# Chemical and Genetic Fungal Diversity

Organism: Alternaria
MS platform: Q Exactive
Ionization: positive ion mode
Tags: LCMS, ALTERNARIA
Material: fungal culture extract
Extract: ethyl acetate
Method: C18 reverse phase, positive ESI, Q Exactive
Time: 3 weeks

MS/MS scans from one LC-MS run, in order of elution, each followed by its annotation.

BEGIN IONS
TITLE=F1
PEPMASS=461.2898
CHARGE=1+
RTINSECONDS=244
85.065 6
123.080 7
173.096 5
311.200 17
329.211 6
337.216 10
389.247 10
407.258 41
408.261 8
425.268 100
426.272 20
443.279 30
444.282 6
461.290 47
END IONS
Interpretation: The ion is C27H41O6+. Likely class: Steroids and steroid derivatives.
Peak formulas, by exact mass: 461.290 C27H41O6+ (precursor); 443.279 C27H39O5+ (H2O lost); 425.268 C27H37O4+ (2 H2O lost); 407.258 C27H35O3+ (3 H2O lost); 389.247 C27H33O2+ (H8O4 lost); 329.211 C21H29O3+; 311.200 C21H27O2+; 173.096 C12H13O+; 123.080 C8H11O+; 85.065 C5H9O+

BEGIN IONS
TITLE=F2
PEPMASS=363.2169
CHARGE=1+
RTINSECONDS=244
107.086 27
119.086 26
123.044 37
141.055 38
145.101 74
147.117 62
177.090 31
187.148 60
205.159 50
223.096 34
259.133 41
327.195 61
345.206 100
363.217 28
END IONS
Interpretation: The ion is C21H31O5+.
Peak formulas, by exact mass: 363.217 C21H31O5+ (precursor); 345.206 C21H29O4+ (H2O lost); 327.195 C21H27O3+ (2 H2O lost); 259.133 C16H19O3+; 223.096 C12H15O4+; 205.159 C14H21O+; 187.148 C14H19+; 177.090 C11H13O2+; 147.117 C11H15+; 145.101 C11H13+; 141.055 C7H9O3+; 123.044 C7H7O2+; 119.086 C9H11+; 107.086 C8H11+

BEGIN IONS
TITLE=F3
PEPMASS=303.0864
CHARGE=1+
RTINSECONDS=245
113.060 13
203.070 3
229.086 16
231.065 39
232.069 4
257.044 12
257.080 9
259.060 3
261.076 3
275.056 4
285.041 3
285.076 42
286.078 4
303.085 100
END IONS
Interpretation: Likely formula C16H14O6 ([M+H]+, ion C16H15O6+).
Peak formulas, by exact mass: 303.085 C16H15O6+ (precursor); 285.076 C16H13O5+ (H2O lost); 275.056 C14H11O6+ (C2H4 lost); 261.076 C14H13O5+ (C2H2O lost); 259.060 C14H11O5+ (C2H4O lost); 257.080 C15H13O4+ (CH2O2 lost); 257.044 C14H9O5+ (C2H6O lost); 231.065 C13H11O4+ (C3H4O2 lost); 229.086 C14H13O3+ (C2H2O3 lost); 203.070 C12H11O3+; 113.060 C6H9O2+

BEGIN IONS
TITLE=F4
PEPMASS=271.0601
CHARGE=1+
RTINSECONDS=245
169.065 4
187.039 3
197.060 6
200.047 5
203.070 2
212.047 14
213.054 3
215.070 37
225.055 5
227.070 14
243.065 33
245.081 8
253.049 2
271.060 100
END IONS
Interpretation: The ion is C15H11O5+.
Peak formulas, by exact mass: 271.060 C15H11O5+ (precursor); 253.049 C15H9O4+ (H2O lost); 243.065 C14H11O4+ (CO lost); 227.070 C14H11O3+ (CO2 lost); 225.055 C14H9O3+ (CH2O2 lost); 215.070 C13H11O3+ (C2O2 lost); 212.047 C13H8O3+•; 200.047 C12H8O3+•; 197.060 C13H9O2+ (C2H2O3 lost); 187.039 C11H7O3+ (C4H4O2 lost); 169.065 C12H9O+

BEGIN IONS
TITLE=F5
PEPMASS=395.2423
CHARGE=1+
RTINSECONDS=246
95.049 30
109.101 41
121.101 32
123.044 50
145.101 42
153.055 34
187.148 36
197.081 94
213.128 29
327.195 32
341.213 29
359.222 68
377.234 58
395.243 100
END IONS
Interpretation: Best ion formula, uncertain: C22H35O6+.
Peak formulas, by exact mass: 395.243 C22H35O6+ (precursor); 377.234 C22H33O5+ (H2O lost); 359.222 C22H31O4+ (2 H2O lost); 341.213 C22H29O3+ (3 H2O lost); 327.195 C21H27O3+ (CH8O3 lost); 213.128 C15H17O+; 197.081 C10H13O4+; 187.148 C14H19+; 153.055 C8H9O3+; 145.101 C11H13+; 123.044 C7H7O2+; 109.101 C8H13+; 95.049 C6H7O+

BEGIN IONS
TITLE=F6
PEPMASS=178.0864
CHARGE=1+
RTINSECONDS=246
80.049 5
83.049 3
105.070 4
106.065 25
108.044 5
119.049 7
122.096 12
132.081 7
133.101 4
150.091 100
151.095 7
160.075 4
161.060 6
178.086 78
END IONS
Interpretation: The ion is C10H12NO2+. Possibly formed in the source.
Peak formulas, by exact mass: 178.086 C10H12NO2+ (precursor); 161.060 C10H9O2+ (NH3 lost); 150.091 C9H12NO+ (CO lost); 132.081 C9H10N+ (CH2O2 lost); 122.096 C8H12N+ (C2O2 lost); 119.049 C8H7O+ (C2H5NO lost); 108.044 C6H6NO+ (C4H6O lost); 106.065 C7H8N+ (C3H4O2 lost); 80.049 C5H6N+ (C5H6O2 lost)

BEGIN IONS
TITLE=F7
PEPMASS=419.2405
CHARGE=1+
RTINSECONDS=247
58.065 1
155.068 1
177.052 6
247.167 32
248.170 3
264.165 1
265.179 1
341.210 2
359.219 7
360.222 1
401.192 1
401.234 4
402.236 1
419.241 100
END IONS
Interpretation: Likely formula C22H36O6 ([M+Na]+, ion C22H36NaO6+).
Peak formulas, by exact mass: 419.241 C22H36NaO6+ (precursor); 359.219 C20H32NaO4+ (C2H4O2 lost); 341.210 C20H30NaO3+ (C2H6O3 lost); 247.167 C14H24NaO2+; 177.052 C8H10NaO3+

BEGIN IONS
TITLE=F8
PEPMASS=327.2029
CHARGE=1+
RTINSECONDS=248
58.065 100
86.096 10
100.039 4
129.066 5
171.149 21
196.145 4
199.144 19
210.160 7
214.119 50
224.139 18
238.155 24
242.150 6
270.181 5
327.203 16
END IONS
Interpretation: Likely formula C15H26N4O4 ([M+H]+, ion C15H27N4O4+). Likely class: Carboxylic acids and derivatives.
Peak formulas, by exact mass: 327.203 C15H27N4O4+ (precursor); 270.181 C13H24N3O3+ (C2H3NO lost); 242.150 C11H20N3O3+ (C4H7NO lost); 238.155 C12H20N3O2+ (C3H7NO2 lost); 224.139 C11H18N3O2+; 214.119 C9H16N3O3+; 210.160 C11H20N3O+; 199.144 C10H19N2O2+; 196.145 C10H18N3O+; 171.149 C9H19N2O+; 129.066 C5H9N2O2+; 86.096 C5H12N+; 58.065 C3H8N+

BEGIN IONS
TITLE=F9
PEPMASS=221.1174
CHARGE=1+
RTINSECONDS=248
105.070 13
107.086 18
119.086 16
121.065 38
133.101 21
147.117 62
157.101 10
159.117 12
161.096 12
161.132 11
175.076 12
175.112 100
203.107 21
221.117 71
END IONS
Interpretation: The ion is C13H17O3+.
Peak formulas, by exact mass: 221.117 C13H17O3+ (precursor); 203.107 C13H15O2+ (H2O lost); 175.112 C12H15O+ (CH2O2 lost); 175.076 C11H11O2+ (C2H6O lost); 161.096 C11H13O+ (C2H4O2 lost); 159.117 C12H15+ (CH2O3 lost); 157.101 C12H13+ (CH2O2 + H2O lost); 147.117 C11H15+ (C2H2O3 lost); 133.101 C10H13+ (C3H4O3 lost); 121.065 C8H9O+; 119.086 C9H11+; 107.086 C8H11+; 105.070 C8H9+

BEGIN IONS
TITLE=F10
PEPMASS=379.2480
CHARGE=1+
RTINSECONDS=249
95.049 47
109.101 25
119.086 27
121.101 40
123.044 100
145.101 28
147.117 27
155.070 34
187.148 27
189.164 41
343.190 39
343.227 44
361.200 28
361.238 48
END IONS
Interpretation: The ion is C22H35O5+. Likely class: Prenol lipids.
Peak formulas, by exact mass: 361.238 C22H33O4+ (H2O lost); 343.227 C22H31O3+ (2 H2O lost); 189.164 C14H21+; 187.148 C14H19+; 155.070 C8H11O3+; 147.117 C11H15+; 145.101 C11H13+; 123.044 C7H7O2+; 119.086 C9H11+; 109.101 C8H13+; 95.049 C6H7O+

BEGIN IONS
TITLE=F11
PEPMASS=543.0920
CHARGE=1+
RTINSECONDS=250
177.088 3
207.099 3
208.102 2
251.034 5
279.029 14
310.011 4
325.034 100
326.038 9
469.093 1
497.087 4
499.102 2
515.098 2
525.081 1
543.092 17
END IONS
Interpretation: Unknown.

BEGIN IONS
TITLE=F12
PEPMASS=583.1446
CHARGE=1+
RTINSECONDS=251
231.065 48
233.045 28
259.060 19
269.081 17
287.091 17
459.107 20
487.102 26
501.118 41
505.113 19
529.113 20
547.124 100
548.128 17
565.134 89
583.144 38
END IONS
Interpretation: The ion is C29H27O13+.
Peak formulas, by exact mass: 583.144 C29H27O13+ (precursor); 565.134 C29H25O12+ (H2O lost); 547.124 C29H23O11+ (2 H2O lost); 529.113 C29H21O10+ (3 H2O lost); 505.113 C27H21O10+ (C2H6O3 lost); 501.118 C28H21O9+ (CH6O4 lost); 487.102 C27H19O9+ (C2H8O4 lost); 459.107 C26H19O8+; 287.091 C16H15O5+; 269.081 C16H13O4+; 259.060 C14H11O5+; 233.045 C12H9O5+; 231.065 C13H11O4+

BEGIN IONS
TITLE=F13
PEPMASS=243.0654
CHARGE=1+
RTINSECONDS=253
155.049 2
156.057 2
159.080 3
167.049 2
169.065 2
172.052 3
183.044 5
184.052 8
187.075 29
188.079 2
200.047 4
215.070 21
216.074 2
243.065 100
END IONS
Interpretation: The ion is C14H11O4+.
Peak formulas, by exact mass: 243.065 C14H11O4+ (precursor); 215.070 C13H11O3+ (CO lost); 200.047 C12H8O3+•; 187.075 C12H11O2+ (C2O2 lost); 184.052 C12H8O2+•; 183.044 C12H7O2+ (C2H4O2 lost); 169.065 C12H9O+ (C2H2O3 lost); 167.049 C12H7O+ (C2H4O3 lost); 159.080 C11H11O+ (C3O3 lost); 155.049 C11H7O+ (C3H4O3 lost)

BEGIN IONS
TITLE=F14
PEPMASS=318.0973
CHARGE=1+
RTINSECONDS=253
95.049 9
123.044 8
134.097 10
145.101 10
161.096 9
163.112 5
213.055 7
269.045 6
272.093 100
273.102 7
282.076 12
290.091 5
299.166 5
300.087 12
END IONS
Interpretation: Likely formula C16H15NO6 ([M+H]+, ion C16H16NO6+).
Peak formulas, by exact mass: 300.087 C16H14NO5+ (H2O lost); 282.076 C16H12NO4+ (2 H2O lost); 272.093 C15H14NO4+ (CH2O2 lost); 269.045 C15H9O5+ (CH7NO lost); 213.055 C13H9O3+; 161.096 C11H13O+; 145.101 C11H13+; 134.097 C9H12N+; 123.044 C7H7O2+; 95.049 C6H7O+

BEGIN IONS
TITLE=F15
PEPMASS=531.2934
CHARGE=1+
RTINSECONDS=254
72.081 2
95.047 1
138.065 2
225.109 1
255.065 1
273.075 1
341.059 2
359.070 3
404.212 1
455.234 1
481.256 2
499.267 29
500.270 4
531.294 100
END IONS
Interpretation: Likely formula C28H44O8 ([M+Na]+, ion C28H44NaO8+). Likely class: Steroids and steroid derivatives.
Peak formulas, by exact mass: 531.294 C28H44NaO8+ (precursor); 499.267 C27H40NaO7+ (CH4O lost)

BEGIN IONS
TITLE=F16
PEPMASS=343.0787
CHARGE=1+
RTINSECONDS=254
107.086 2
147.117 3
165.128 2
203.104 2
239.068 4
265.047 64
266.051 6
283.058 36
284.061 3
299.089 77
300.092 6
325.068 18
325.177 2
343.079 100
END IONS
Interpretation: Likely formula C16H16O7 ([M+Na]+, ion C16H16NaO7+).
Peak formulas, by exact mass: 343.079 C16H16NaO7+ (precursor); 325.068 C16H14NaO6+ (H2O lost); 299.089 C15H16NaO5+ (CO2 lost); 283.058 C14H12NaO5+ (C2H4O2 lost); 265.047 C14H10NaO4+ (C2H6O3 lost); 239.068 C13H12NaO3+

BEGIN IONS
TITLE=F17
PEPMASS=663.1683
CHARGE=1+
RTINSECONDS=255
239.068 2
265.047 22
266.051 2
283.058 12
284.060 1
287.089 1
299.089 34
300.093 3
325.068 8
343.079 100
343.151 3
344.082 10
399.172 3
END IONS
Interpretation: The ion is C32H32NaO14+.
Peak formulas, by exact mass: 343.079 C16H16NaO7+; 325.068 C16H14NaO6+; 299.089 C15H16NaO5+; 283.058 C14H12NaO5+; 265.047 C14H10NaO4+

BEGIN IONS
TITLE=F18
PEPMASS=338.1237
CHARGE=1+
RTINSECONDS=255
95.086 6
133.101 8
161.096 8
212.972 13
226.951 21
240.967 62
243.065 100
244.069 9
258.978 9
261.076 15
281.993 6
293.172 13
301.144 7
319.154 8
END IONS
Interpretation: Likely formula C16H16O7 ([M+NH4]+, ion C16H20NO7+).
Peak formulas, by exact mass: 261.076 C14H13O5+ (C2H7NO2 lost); 243.065 C14H11O4+ (C2H9NO3 lost); 161.096 C11H13O+; 133.101 C10H13+; 95.086 C7H11+

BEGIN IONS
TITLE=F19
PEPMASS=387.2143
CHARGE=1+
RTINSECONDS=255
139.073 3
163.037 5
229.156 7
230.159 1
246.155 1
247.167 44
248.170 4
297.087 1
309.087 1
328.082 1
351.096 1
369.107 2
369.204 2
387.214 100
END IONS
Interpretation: Likely formula C21H32O5 ([M+Na]+, ion C21H32NaO5+).
Chance of each structure for C21H32O5 [M+Na]+: Talarolutin B, CC1CC(=O)C2=C(O1)OC1(C)CCC3C(C)(C)C(O)CC(O)C3(C)C1C2 (0.21); Tricycloalternarene 6a, CC(CCC(O)C(C)(C)O)C1=CCC2(C)OC3=C(CC12)C(=O)CCC3O (0.11); Tricycloalternarene E, CC(CO)CCCC(C)C1=CCC2(C)OC3=C(CC12O)C(=O)C(O)CC3 (0.11); Tricycloalternarene 6b, CC(CCC(O)C(C)(C)O)C1=CCC2(C)OC3=C(CC12)C(=O)C(O)CC3 (0.08); other (0.49)
Peak formulas, by exact mass: 387.214 C21H32NaO5+ (precursor); 247.167 C14H24NaO2+; 229.156 C14H22NaO+; 163.037 C7H8NaO3+; 139.073 C6H12NaO2+

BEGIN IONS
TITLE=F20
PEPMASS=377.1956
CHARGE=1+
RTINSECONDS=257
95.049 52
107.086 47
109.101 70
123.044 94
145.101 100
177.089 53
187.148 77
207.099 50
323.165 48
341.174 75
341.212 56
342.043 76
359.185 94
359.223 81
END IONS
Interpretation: Likely formula C21H28O6 ([M+H]+, ion C21H29O6+). Likely class: Prenol lipids.
Peak formulas, by exact mass: 359.185 C21H27O5+ (H2O lost); 341.174 C21H25O4+ (2 H2O lost); 323.165 C21H23O3+ (3 H2O lost); 187.148 C14H19+; 145.101 C11H13+; 123.044 C7H7O2+; 109.101 C8H13+; 107.086 C8H11+; 95.049 C6H7O+
